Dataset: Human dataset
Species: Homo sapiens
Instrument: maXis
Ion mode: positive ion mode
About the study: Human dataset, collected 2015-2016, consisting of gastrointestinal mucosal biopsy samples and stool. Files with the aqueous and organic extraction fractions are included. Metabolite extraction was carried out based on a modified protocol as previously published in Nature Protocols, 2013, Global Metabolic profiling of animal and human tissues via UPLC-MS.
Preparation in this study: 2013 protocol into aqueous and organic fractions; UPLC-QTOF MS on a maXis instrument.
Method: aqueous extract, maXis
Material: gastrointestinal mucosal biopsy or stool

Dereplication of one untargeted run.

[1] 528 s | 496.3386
vs above 60% of base peak:
184.0723 [C5H15NO4P+]
s 25-60%:
104.1071 [C5H14NO+] 313.2723 [C19H37O3+]
m 5-25%:
124.9995 [C2H6O4P+] 155.0090 [C3H8O5P+] 173.0183 [C3H10O6P+] 185.0766 314.2781 496.3363 [C24H51NO7P+ (precursor)]
w below 5%:
98.9836 109.0987 166.0608 199.0388 239.2397 258.1111 280.2565 326.2685 [C19H36NO3+] 327.2730 478.3263
Result: lysophosphatidylcholine; LPC 16:0; C24H50NO7P; [M+H]+.

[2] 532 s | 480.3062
vs above 60% of base peak:
339.2876 [C21H39O3+]
s 25-60%:
104.1060 [C5H14NO+] 184.0723 [C5H15NO4P+]
m 5-25%:
124.9984 [C2H6O4P+] 155.0087 [C3H8O5P+] 185.0749 265.2521 [C18H33O+] 308.2913 [C20H38NO+] 340.2907 341.2904
w below 5%:
98.9791 105.1103 107.0866 109.1010 111.1152 124.0156 [C2H7NO3P+] 124.9352 133.0962 149.1322 155.1043 166.0629 173.0183 183.1729 184.1011 188.8497 198.0510 247.0834 266.2531 279.2740 307.2166 308.3302 309.2940 324.7568 325.8825 339.3350 464.3432
Result: The ion is C23H47NO7P+.

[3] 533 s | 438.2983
vs above 60% of base peak:
266.2838 [C18H36N+]
m 5-25%:
155.0093 [C3H8O5P+] 267.2865 284.2943 [C18H38NO+] 364.2599 [C18H39NO4P+ (C3H6O2 lost)] 420.2853 [C21H43NO5P+ (H2O lost)] 438.2966 [C21H45NO6P+ (precursor)]
w below 5%:
285.2971
Result: [M+H]+ of LPE O-16:1, C21H44NO6P; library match, given at the level the spectrum supports.

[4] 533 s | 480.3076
vs above 60% of base peak:
339.2884 [C21H39O3+]
s 25-60%:
340.2898
m 5-25%:
104.1064 [C5H14NO+] 155.0103 184.0723 [C5H15NO4P+] 308.2936 [C20H38NO+]
w below 5%:
95.0833 121.1001 [C9H13+] 124.9985 [C2H6O4P+] 135.1165 216.0626 247.2374 265.2521 [C18H33O+] 266.2574 266.2823 309.2978 341.2981 475.2141
Result: The ion is C23H47NO7P+.

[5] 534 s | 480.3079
vs above 60% of base peak:
339.2879 [C21H39O3+]
s 25-60%:
340.2911
m 5-25%:
135.1162 [C10H15+] 155.0100 [C3H8O5P+] 184.0719 [C5H15NO4P+] 308.2928 [C20H38NO+] 309.2955
w below 5%:
95.0859 97.1014 98.9844 104.1045 109.1005 121.0997 [C9H13+] 173.0202 [C3H10O6P+] 198.0492 216.0657 247.2384 [C18H31+] 265.2525 266.2841 341.2945
Result: The ion is C23H47NO7P+.

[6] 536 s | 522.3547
vs above 60% of base peak:
184.0730
m 5-25%:
104.1063 [C5H14NO+] 124.9990 [C2H6O4P+] 185.0756 522.3541 [C26H53NO7P+ (precursor)]
w below 5%:
258.1096 339.2889 504.3428 [C26H51NO6P+ (H2O lost)]
Result: [M+H]+ of LPC 18:1, C26H52NO7P (rule-based lipid annotation).

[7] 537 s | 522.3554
vs above 60% of base peak:
184.0733
m 5-25%:
104.1063 [C5H14NO+] 124.9994 [C2H6O4P+] 185.0755 522.3538 [C26H53NO7P+ (precursor)]
w below 5%:
258.1083 339.2880 504.3430
Result: Level 3: LPC 18:1 | C26H52NO7P | [M+H]+.

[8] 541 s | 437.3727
vs above 60% of base peak:
266.2830 [C18H36N+] 385.3101
s 25-60%:
161.1323 [C12H17+] 267.2866 284.2914 [C18H38NO+] 402.3355 [C26H44NO2+ (H2O + NH3 lost)]
m 5-25%:
97.9701 107.0265 107.0841 [C8H11+] 109.0991 [C8H13+] 119.0841 [C9H11+] 121.0995 [C9H13+] 131.0834 [C10H11+] 135.1159 [C10H15+] 145.1010 [C11H13+] 147.1158 [C11H15+] 154.1271 175.1459 [C13H19+] 176.1606 199.1447 215.1707 271.7903 285.2928 286.1180 290.2410 357.3211 359.3328 367.2993 368.3099 375.3209 [C25H43O2+ (CH6N2O lost)] 384.3235 [C26H42NO+ (2 H2O + NH3 lost)] 386.3132 403.3213 404.3197 420.2798 420.3495
Result: C26H49N2O3+ fits the precursor and fragments; [M+H]+ of C26H48N2O3. Structure not assigned.

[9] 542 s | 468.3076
vs above 60% of base peak:
327.2879 [C20H39O3+]
s 25-60%:
296.2928 [C19H38NO+] 328.2905
m 5-25%:
95.0838 [C7H11+] 95.9682 98.9815 104.1120 111.9788 117.0711 141.9555 149.0242 155.0081 [C3H8O5P+] 156.0114 179.0639 184.0078 206.1341 208.9461 213.0925 214.9187 222.0079 232.0466 235.2339 245.0726 246.0845 253.2465 254.2491 257.8242 297.2947 313.2050 315.0970 321.9401 332.8556 350.7585 361.9931 383.7892 408.7183
Result: [M+H]+ of LPE 17:0, C22H46NO7P (rule-based lipid annotation).

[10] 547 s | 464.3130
vs above 60% of base peak:
292.2993 [C20H38N+]
s 25-60%:
310.3085 [C20H40NO+]
m 5-25%:
98.9836 155.0088 [C3H8O5P+] 293.3018 311.3127 390.2756 [C20H41NO4P+ (C3H6O2 lost)] 446.2992 [C23H45NO5P+ (H2O lost)] 464.3130 [C23H47NO6P+ (precursor)]
w below 5%:
294.3034 391.2794 447.3043
Result: C23H46NO6P, seen as [M+H]+: LPE O-18:2.

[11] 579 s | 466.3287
vs above 60% of base peak:
294.3148 [C20H40N+]
s 25-60%:
312.3252 [C20H42NO+]
m 5-25%:
155.0095 [C3H8O5P+] 295.3170 313.3258 392.2906 [C20H43NO4P+ (C3H6O2 lost)] 448.3189 [C23H47NO5P+ (H2O lost)] 466.3285 [C23H49NO6P+ (precursor)]
w below 5%:
98.9845 142.0246 198.0499 296.3210 449.3201
Result: C23H49NO6P+; most likely C23H48NO6P as [M+H]+. No structure assigned.
Ranked candidates for C23H48NO6P [M+H]+: CCCCCCCCC=CCCCCCCCCNCCOP(=O)(O)OCC(O)CO (in silico) (9%) | not listed (91%)

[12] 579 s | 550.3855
vs above 60% of base peak:
184.0722 [C5H15NO4P+]
m 5-25%:
104.1059 [C5H14NO+] 124.9986 [C2H6O4P+] 185.0750 258.1068 [C8H21NO6P+] 341.3013 [C21H41O3+] 461.2610 550.3838 [C28H57NO7P+ (precursor)]
w below 5%:
98.9845 105.1022 118.9888 161.9636 161.9930 181.1528 184.9339 189.9878 193.1323 194.9376 199.0443 209.9646 241.8838 250.0293 252.9324 283.9635 285.9565 320.3907 323.2577 337.3240 342.3010 357.9240 359.7917 375.8056 443.2599 479.2669 532.3762 [C28H55NO6P+ (H2O lost)] 548.2972
Result: Level 3: LPC 20:1 | C28H56NO7P | [M+H]+.

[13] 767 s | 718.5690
vs above 60% of base peak:
184.0726 [C5H15NO4P+]
s 25-60%:
264.2689 [C18H34N+]
m 5-25%:
125.0011 185.0745 252.2662 [C17H34N+] 265.2696 282.2801 283.2844 518.4965 519.5048
w below 5%:
145.0513 184.1183 184.8883 186.0767 245.1069 247.1776 247.2469 253.2694 255.2427 272.2588 273.2510 307.8709 339.2889 349.9594 382.3000 396.7007 409.2658 422.8849 450.8928 476.3306 520.5007 536.5038 538.5245 579.5262 698.5585 716.5530
Result: [M+H]+ of PC O-32:1, C40H80NO7P (rule-based lipid annotation).

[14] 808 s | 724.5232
vs above 60% of base peak:
361.2708 [C23H37O3+]
s 25-60%:
147.1160 [C11H15+] 184.0735 203.1785 [C15H23+] 362.2736 364.2565 [C18H39NO4P+]
m 5-25%:
97.0615 109.0987 119.0861 120.9729 121.1019 129.0570 130.0565 131.0849 [C10H11+] 135.0769 145.1081 146.9806 158.9598 159.1181 163.1126 177.8209 185.0735 189.1612 [C14H21+] 190.9035 197.1218 228.1865 266.2835 [C18H36N+] 279.2678 [C19H35O+] 279.3026 [C20H39+] 330.2751 [C22H36NO+] 342.7811 365.2606 583.4932 585.6601 586.5456 680.4586 [C38H67NO7P+ (C3H8 lost)]
Result: The ion is C41H75NO7P+.
